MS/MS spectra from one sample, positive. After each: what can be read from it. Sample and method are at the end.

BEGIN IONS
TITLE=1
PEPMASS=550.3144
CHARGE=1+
55.055 6 C4H7+
60.082 34 C3H10N+
68.063 5
68.066 8
71.074 11
86.097 61 C5H12N+
104.108 100 C5H14NO+
125.000 23 C2H6O4P+
184.074 82 C5H15NO4P+
305.869 4
486.501 4
550.316 72 C26H49NO9P+ (precursor)
END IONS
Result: Composition C26H49NO9P+; not identified further. Likely class: Glycerophospholipids. Retention time: 421 s.

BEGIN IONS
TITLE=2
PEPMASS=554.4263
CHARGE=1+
57.071 5 C4H9+
71.086 2
73.029 100 C3H5O2+
87.045 3
89.060 73 C4H9O2+
91.058 3
130.087 3
133.086 21 C6H13O3+
177.113 2
225.043 2
371.102 5
554.427 89 C28H60NO9+ (precursor)
END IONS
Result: C28H60NO9+; most likely C28H56O9 as [M+NH4]+. No structure assigned. Retention time: 847 s.
Structure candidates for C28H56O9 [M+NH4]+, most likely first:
- CCCCCCCCCCCCCC(=O)OCCOCCOCCOCCOCCOCCOCCO: 25%
- other: 75%

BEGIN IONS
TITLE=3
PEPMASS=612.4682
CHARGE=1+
57.071 6 C4H9+
61.018 3
67.092 3
73.029 100 C3H5O2+
87.045 4
89.060 55 C4H9O2+
133.086 18 C6H13O3+
192.048 2
328.665 3
612.469 58 C31H66NO10+ (precursor)
END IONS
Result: C31H66NO10+; most likely C31H62O10 as [M+NH4]+. No structure assigned. Retention time: 863 s.

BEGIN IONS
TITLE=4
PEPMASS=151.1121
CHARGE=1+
81.071 9 C6H9+ loss of C4H6O
89.061 8
91.055 10 C7H7+ loss of C3H8O
93.070 6 C7H9+ loss of C3H6O
100.025 10
109.065 100 C7H9O+ loss of C3H6
109.102 5 C8H13+ loss of C2H2O
113.964 29
115.965 18
123.081 16 C8H11O+ loss of C2H4
128.020 16
131.974 11
138.980 7
151.112 7 C10H15O+ (precursor)
END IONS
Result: Composition C10H15O+; not identified further. Likely class: Prenol lipids. Retention time: 411 s.
Structure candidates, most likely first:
- 2-Methyl-5-(prop-1-en-2-yl)cyclohex-3-enone, C=C(C)C1C=CC(C)C(=O)C1 as [M+H]+: 27%
- 4-hydroxy-2-methyl-4-propan-2-ylcyclohex-2-en-1-one, CC1=CC(O)(C(C)C)CCC1=O as [M+H-H2O]+: 8%
- 1s-(-)-Verbenone, CC1=CC(=O)C2CC1C2(C)C as [M+H]+: 6%
- other: 59%

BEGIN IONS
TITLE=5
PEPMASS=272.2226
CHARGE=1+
55.055 12 C4H7+
57.071 24 C4H9+
67.055 19 C5H7+
69.071 22 C5H9+
73.029 19 C3H5O2+
79.055 7 C6H7+
81.071 17 C6H9+
83.086 9 C6H11+
95.086 10 C7H11+
107.086 9 C8H11+
109.102 15 C8H13+
208.207 12 C14H26N+ loss of CH2O2 + H2O
236.202 7 C15H26NO+ loss of 2 H2O
254.212 100 C15H28NO2+ loss of H2O
END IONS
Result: Composition C15H30NO3+; not identified further. Retention time: 463 s.

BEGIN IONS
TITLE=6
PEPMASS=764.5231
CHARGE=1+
55.055 36 C4H7+
57.071 100 C4H9+
67.055 78 C5H7+
69.071 23 C5H9+
71.086 50 C5H11+
79.055 43 C6H7+
81.071 56 C6H9+
86.097 32 C5H12N+
91.055 57 C7H7+
93.071 34 C7H9+
95.086 47 C7H11+
184.074 44 C5H15NO4P+
623.504 56
764.519 46 C43H75NO8P+ (precursor)
END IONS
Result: Composition C43H75NO8P+; not identified further. Likely class: Glycerophospholipids. Retention time: 818 s.

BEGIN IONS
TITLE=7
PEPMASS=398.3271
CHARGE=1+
57.035 5 C3H5O+
57.071 2
60.082 21 C3H10N+
69.071 3
81.071 2
85.029 100 C4H5O2+
398.328 41 C23H44NO4+ (precursor)
END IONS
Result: Composition C23H44NO4+; not identified further. Likely class: Fatty Acyls. Retention time: 539 s.

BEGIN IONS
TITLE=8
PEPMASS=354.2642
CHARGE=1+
55.055 3
81.071 4
109.102 7 C8H13+
145.101 4
147.117 27 C11H15+
161.133 4
199.148 6
245.227 4 C18H29+
251.009 3
255.211 21 C19H27+ loss of CH9NO4
273.222 100 C19H29O+ loss of CH7NO3
291.232 4
319.227 30 C20H31O3+ loss of H2O + NH3
354.265 26 C20H36NO4+ (precursor)
END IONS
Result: C20H36NO4+; most likely C20H32O4 as [M+NH4]+. No structure assigned. Likely class: Prenol lipids. Retention time: 549 s.

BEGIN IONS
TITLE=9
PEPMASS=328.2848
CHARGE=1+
55.055 36 C4H7+
57.071 35 C4H9+
67.055 11 C5H7+
69.071 35 C5H9+
71.086 8 C5H11+
81.071 11 C6H9+
83.086 22 C6H11+
93.071 7 C7H9+
95.086 11 C7H11+
97.102 16 C7H13+
100.077 11 C5H10NO+
265.253 11 C18H33O+ loss of CH5NO2
282.280 100 C18H36NO+ loss of CH2O2
286.036 7
END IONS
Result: C19H38NO3+; most likely C19H37NO3 as [M+H]+. No structure assigned. Retention time: 806 s.

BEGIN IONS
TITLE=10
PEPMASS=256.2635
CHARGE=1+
55.055 4 C4H7+
57.071 22 C4H9+
69.071 5 C5H9+
71.050 3 C4H7O+
71.086 5 C5H11+
74.061 6 C3H8NO+
80.005 3
88.076 14 C4H10NO+
102.092 9 C5H12NO+
116.107 2 C6H14NO+
173.154 2
256.264 100 C16H34NO+ (precursor)
END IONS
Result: Putatively Palmitamide (C16H33NO, [M+H]+): CCCCCCCCCCCCCCCC(N)=O Chain isomers are possible. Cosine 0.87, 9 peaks. Retention time: 847 s.

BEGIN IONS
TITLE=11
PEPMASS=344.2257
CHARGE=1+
54.035 6 C3H4N+
55.019 74 C3H3O+
57.071 99 C4H9+
71.086 49 C5H11+
73.029 100 C3H5O2+
77.006 6 C2H5OS+
85.102 20 C6H13+
86.097 7 C5H12N+
105.001 58 C3H5O2S+
158.027 21 C6H8NO2S+
180.957 5
184.074 28
264.271 10 C18H34N+ loss of SO3
344.225 6 C18H34NO3S+ (precursor)
END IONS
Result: C18H34NO3S+; most likely C18H33NO3S as [M+H]+. No structure assigned. Retention time: 779 s.
Structure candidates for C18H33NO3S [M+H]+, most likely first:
- CCCCCCCCCCCCOC(=O)CCS(=O)CCC#N (in silico): 15%
- other: 85%

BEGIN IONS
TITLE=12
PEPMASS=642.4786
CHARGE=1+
57.071 3
73.029 100 C3H5O2+
87.045 3
89.060 44 C4H9O2+
130.086 2
133.086 13 C6H13O3+
642.479 45 C32H68NO11+ (precursor)
END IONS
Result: C32H68NO11+; most likely C32H64O11 as [M+NH4]+. No structure assigned. Retention time: 842 s.
Structure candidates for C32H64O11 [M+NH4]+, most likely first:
- CCCCCCCCCCCCCOCCOCCOCCOCCOCCOCCOCCOCCOCCOC=O (in silico): 5%
- CCCCCCCCCCCCCC(=O)OCCOCCOCCOCCOCCOCCOCCOCCOCCO: 4%
- CCCCCCCCCCCCOCCOCCOCCOCCOCCOCCOCCOCCOCCOC(C)=O: 4%
- other: 87%

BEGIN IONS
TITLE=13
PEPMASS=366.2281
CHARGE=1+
55.019 10 C3H3O+
57.071 6 C4H9+
68.938 8
87.045 72 C4H7O2+
115.040 14 C5H7O3+
150.129 15 C10H16N+
206.191 24 C14H24N+
243.100 6
252.196 100 C15H26NO2+
274.215 8
302.211 16
320.223 18 C19H30NO3+ loss of CH2O2
348.218 35 C20H30NO4+ loss of H2O
366.228 48 C20H32NO5+ (precursor)
END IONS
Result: C20H32NO5+; most likely C20H31NO5 as [M+H]+. No structure assigned. Retention time: 569 s.

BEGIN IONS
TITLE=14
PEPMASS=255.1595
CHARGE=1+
55.055 12 C4H7+
57.071 43 C4H9+
67.055 24 C5H7+
75.027 36
79.055 13 C6H7+
81.071 19 C6H9+
93.037 72
93.071 12 C7H9+
95.086 20 C7H11+
109.102 31 C8H13+
139.076 14 C8H11O2+
195.138 100 C12H19O2+ loss of C2H4O2
237.167 14
255.158 18 C14H23O4+ (precursor)
END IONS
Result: Composition C14H23O4+; not identified further. Another ion of the same compound would help confirm this. Retention time: 457 s.

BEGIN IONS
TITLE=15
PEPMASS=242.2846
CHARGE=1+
55.055 3 C4H7+
57.071 60 C4H9+
59.086 3 C4H11+
69.071 3 C5H9+
71.086 37 C5H11+
93.038 3
130.160 12 C8H20N+
134.061 3
242.285 100 C16H36N+ (precursor)
END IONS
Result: Composition C16H36N+; not identified further. Likely class: Organonitrogen compounds. Retention time: 435 s.

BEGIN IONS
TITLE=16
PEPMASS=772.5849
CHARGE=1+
56.050 2
60.082 22 C3H10N+
71.074 6
86.097 64 C5H12N+
98.985 3
104.108 5 C5H14NO+
125.000 28 C2H6O4P+
184.074 100 C5H15NO4P+
772.586 15 C43H83NO8P+ (precursor)
END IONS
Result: Composition C43H83NO8P+; not identified further. Retention time: 808 s.

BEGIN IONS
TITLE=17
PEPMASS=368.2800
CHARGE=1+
60.082 17 C3H10N+
67.055 6 C5H7+
69.071 4 C5H9+
81.071 8 C6H9+
85.029 100 C4H5O2+
324.003 4
364.386 4
368.280 62 C21H38NO4+ (precursor)
END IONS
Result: Composition C21H38NO4+; not identified further. Likely class: Fatty Acyls. Retention time: 436 s.

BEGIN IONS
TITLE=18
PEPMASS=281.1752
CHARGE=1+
55.019 13 C3H3O+
55.055 13 C4H7+
71.086 18 C5H11+
91.055 11 C7H7+
95.086 16 C7H11+
105.071 25 C8H9+
119.086 23 C9H11+
133.065 18 C9H9O+
133.102 11 C10H13+
151.076 13 C9H11O2+
203.144 14 C14H19O+ loss of C2H6O3
221.154 75 C14H21O2+ loss of C2H4O2
245.154 16 C16H21O2+ loss of 2 H2O
263.165 100 C16H23O3+ loss of H2O
END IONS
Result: Composition C16H25O4+; not identified further. Retention time: 505 s.

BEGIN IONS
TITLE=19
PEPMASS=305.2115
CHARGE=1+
69.071 14 C5H9+
81.071 11 C6H9+
85.066 14 C5H9O+
95.086 10 C7H11+
105.071 12 C8H9+
119.086 14 C9H11+
145.101 12 C11H13+
161.097 15 C11H13O+
227.179 14
229.158 10
245.191 21 C17H25O+ loss of C2H4O2
269.191 26 C19H25O+ loss of 2 H2O
287.201 100 C19H27O2+ loss of H2O
305.211 19 C19H29O3+ (precursor)
END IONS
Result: C19H29O3+; most likely C19H28O3 as [M+H]+. No structure assigned. Retention time: 445 s.

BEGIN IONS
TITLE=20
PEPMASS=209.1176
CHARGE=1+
55.019 7 C3H3O+
55.055 6 C4H7+
67.055 32 C5H7+
79.055 6 C6H7+
84.961 9
93.071 15 C7H9+
95.050 25 C6H7O+
97.029 82 C5H5O2+
121.102 8 C9H13+ loss of C3H4O3
131.086 8 C10H11+ loss of C2H6O3
139.039 100 C7H7O3+ loss of C5H10
149.096 47 C10H13O+ loss of C2H4O2
161.920 5
209.117 10 C12H17O3+ (precursor)
END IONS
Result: Composition C12H17O3+; not identified further. Retention time: 404 s.

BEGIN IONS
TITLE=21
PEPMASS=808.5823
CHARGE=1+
56.050 4
58.066 3
60.082 26 C3H10N+
71.074 12
86.097 76 C5H12N+
87.101 4
98.985 3
104.108 63 C5H14NO+
105.111 3
125.000 28
184.074 100
185.077 4
520.339 3
808.581 10 C44H84NNaO8P+ (precursor)
END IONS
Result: Composition C44H84NNaO8P+; not identified further. Likely class: Glycerophospholipids. Another ion of the same compound would help confirm this. Retention time: 608 s.

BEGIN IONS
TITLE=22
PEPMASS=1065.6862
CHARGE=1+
55.055 5 C4H7+
56.050 4
60.082 14 C3H10N+
69.071 4
71.074 7
75.050 2
86.097 31 C5H12N+
104.108 100 C5H14NO+
146.982 16
259.869 2
264.823 3
339.291 4
485.265 28
544.339 3
END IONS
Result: Composition C52H104N2NaO14P2+; not identified further. Likely class: Glycerophospholipids. Retention time: 678 s.

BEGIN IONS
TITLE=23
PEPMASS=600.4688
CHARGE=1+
55.055 5 C4H7+
57.071 77 C4H9+
69.071 4 C5H9+
71.086 38 C5H11+
73.066 10 C4H9O+
85.102 17 C6H13+
87.045 5 C4H7O2+
89.060 100 C4H9O2+
96.899 4
117.091 6 C6H13O2+
133.087 18 C6H13O3+
378.339 4
583.442 7
600.469 87 C30H66NO10+ (precursor)
END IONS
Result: C30H62O10, [M+NH4]+: Polidocanol or an isomer (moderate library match). CCCCCCCCCCCCOCCOCCOCCOCCOCCOCCOCCOCCOCCO The spectrum does not place double bonds or branches. Belongs to Organooxygen compounds. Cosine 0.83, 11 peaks. Retention time: 767 s.

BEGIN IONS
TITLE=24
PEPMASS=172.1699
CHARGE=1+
57.071 19 C4H9+
58.066 8 C3H8N+
74.061 9 C3H8NO+ loss of C7H14
88.076 29 C4H10NO+ loss of C6H12
89.072 5
89.940 7
102.055 5
102.092 14 C5H12NO+ loss of C5H10
107.951 7
125.961 8
130.967 14
145.097 8
148.977 26
172.170 100 C10H22NO+ (precursor)
END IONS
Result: C10H22NO+; most likely C10H21NO as [M+H]+. No structure assigned. Retention time: 496 s.
Structure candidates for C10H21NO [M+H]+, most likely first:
- N,N-Dimethyloctanamide, CCCCCCCC(=O)N(C)C: 11%
- Decanamide, CCCCCCCCCC(N)=O: 5%
- other: 84%

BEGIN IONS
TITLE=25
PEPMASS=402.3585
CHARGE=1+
55.055 11 C4H7+
57.071 39 C4H9+
67.055 11 C5H7+
69.071 6 C5H9+
71.086 17 C5H11+
85.102 7 C6H13+
105.854 6
115.999 6
145.081 5
283.264 100 C18H35O2+
395.231 6
402.359 70 C23H48NO4+ (precursor)
END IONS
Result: Composition C23H48NO4+; not identified further. Retention time: 584 s.

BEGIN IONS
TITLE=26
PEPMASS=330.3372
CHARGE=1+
57.071 14 C4H9+
70.066 19
71.087 3 C5H11+
88.077 17
102.092 4
106.087 11
232.954 2
273.171 2
312.327 3 C20H42NO+ loss of H2O
330.337 100 C20H44NO2+ (precursor)
END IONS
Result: Composition C20H44NO2+; not identified further. Retention time: 553 s.

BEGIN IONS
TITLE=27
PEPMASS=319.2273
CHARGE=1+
55.055 4 C4H7+
67.055 4
105.071 4 C8H9+
109.102 11 C8H13+
119.086 5 C9H11+
147.117 34 C11H15+
159.117 6 C12H15+
161.133 5 C12H17+
171.117 6
199.148 7 C15H19+
245.226 4
255.212 22 C19H27+ loss of CH2O2 + H2O
273.222 100 C19H29O+ loss of CH2O2
319.226 12 C20H31O3+ (precursor)
END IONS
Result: Composition C20H31O3+; not identified further. Retention time: 548 s.

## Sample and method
Source: Mus musculus domesticus
MS platform: Q Exactive
Material: serum
Title: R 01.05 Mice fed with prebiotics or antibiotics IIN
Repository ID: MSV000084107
